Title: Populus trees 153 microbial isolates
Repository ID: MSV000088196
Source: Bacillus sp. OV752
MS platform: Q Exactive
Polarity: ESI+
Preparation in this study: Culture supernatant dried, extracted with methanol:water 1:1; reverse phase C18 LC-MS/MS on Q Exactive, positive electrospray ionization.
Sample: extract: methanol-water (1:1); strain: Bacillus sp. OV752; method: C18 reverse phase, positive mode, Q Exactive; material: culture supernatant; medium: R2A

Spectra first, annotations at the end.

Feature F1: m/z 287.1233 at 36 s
112.076 537 C6H10NO+
116.071 136 C5H10NO2+
128.070 999 C6H10NO2+
129.102 323 C6H13N2O+
130.086 740 C6H12NO2+
140.070 466 C7H10NO2+
142.086 163 C7H12NO2+
169.133 186 C9H17N2O+
171.113 149 C8H15N2O2+
173.092 290 C7H13N2O3+
179.118 161 C10H15N2O+
180.102 355 C10H14NO2+
197.128 170 C10H17N2O2+ (C2H2O4 lost)
224.092 197 C11H14NO4+ (CH5NO2 lost)
225.123 167 C11H17N2O3+ (CH2O3 lost)
243.134 911 C11H19N2O4+ (CO2 lost)
269.149 157
287.124 175 C12H19N2O6+ precursor
Feature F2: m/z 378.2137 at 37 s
110.071 60 C5H8N3+
124.087 170 C6H10N3+
156.077 78 C6H10N3O2+
167.154 669 C10H19N2+
168.077 402 C7H10N3O2+
168.158 46
195.149 999 C11H19N2O+
196.153 86
219.124 55 C11H15N4O+
223.144 834 C12H19N2O2+
224.148 61
241.155 57 C12H21N2O3+
247.119 72 C12H15N4O2+
281.161 335 C13H21N4O3+ (C5H7NO lost)
293.149 87 C15H21N2O4+ (C3H7N3 lost)
341.171 96
360.204 125 C18H26N5O3+ (H2O lost)
378.214 848 C18H28N5O4+ precursor
Feature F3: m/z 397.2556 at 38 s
112.087 13 C5H10N3+
120.081 13 C8H10N+
136.076 11 C8H10NO+
166.086 20 C9H12NO2+
167.154 33 C10H19N2+
175.119 99 C6H15N4O2+
187.119 20 C7H15N4O2+
195.149 66 C11H19N2O+
223.144 47 C12H19N2O2+
264.122 11 C14H18NO4+
283.176 11 C13H23N4O3+
292.118 20
310.128 26
314.182 179 C13H24N5O4+ (C5H9N lost)
315.185 13
379.246 24 C18H31N6O3+ (H2O lost)
380.229 93 C18H30N5O4+ (NH3 lost)
397.256 999 C18H33N6O4+ precursor
Feature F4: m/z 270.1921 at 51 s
183.149 34 C10H19N2O+ (C2H5N3O lost)
210.160 21 C11H20N3O+ (CH4N2O lost)
211.144 384 C11H19N2O2+ (CH5N3 lost)
212.147 26
253.166 138 C12H21N4O2+ (NH3 lost)
270.192 999 C12H24N5O2+ precursor
Feature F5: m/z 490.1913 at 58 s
120.081 505 C8H10N+
127.039 90 C6H7O3+
145.049 68 C6H9O4+
162.091 210 C10H12NO+
166.086 999 C9H12NO2+
167.090 44
178.086 73 C10H12NO2+
208.097 508 C11H14NO3+
209.100 42
232.097 41 C13H14NO3+
244.097 157 C14H14NO3+
264.123 170 C14H18NO4+
282.133 45 C14H20NO5+
292.118 605 C15H18NO5+
293.122 62
310.128 583 C15H20NO6+
311.132 69
328.138 61 C15H22NO7+

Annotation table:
F1 (287.1233): Composition C12H19N2O6+; not identified further. Likely class: Carboxylic acids and derivatives.
F2 (378.2137): Composition C18H28N5O4+; not identified further.
F3 (397.2556): C18H33N6O4+; most likely C18H32N6O4 as [M+H]+. No structure assigned.
F4 (270.1921): C12H24N5O2+; most likely C12H23N5O2 as [M+H]+. No structure assigned. Likely class: Carboxylic acids and derivatives. Estimated probability 0.99.
Chance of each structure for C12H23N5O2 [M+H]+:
cyclo(L-Leu-Arg), CC(C)CC1NC(=O)C(CCCNC(=N)N)NC1=O (0.43)
CCC(C)C1NC(=O)C(CCCNC(=N)N)NC1=O (in silico) (0.04)
something else (0.53)
F5 (490.1913): C21H32NO12+; most likely C21H31NO12 as [M+H]+. No structure assigned.
Chance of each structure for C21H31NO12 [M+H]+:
O=C(O)C(Cc1ccccc1)NCC1(O)OCC(O)C(OC2OC(CO)C(O)C(O)C2O)C1O (0.09)
O=C(O)C(Cc1ccccc1)NC1OC(CO)C(OC2OC(CO)C(O)C(O)C2O)C(O)C1O (0.03)
something else (0.88)
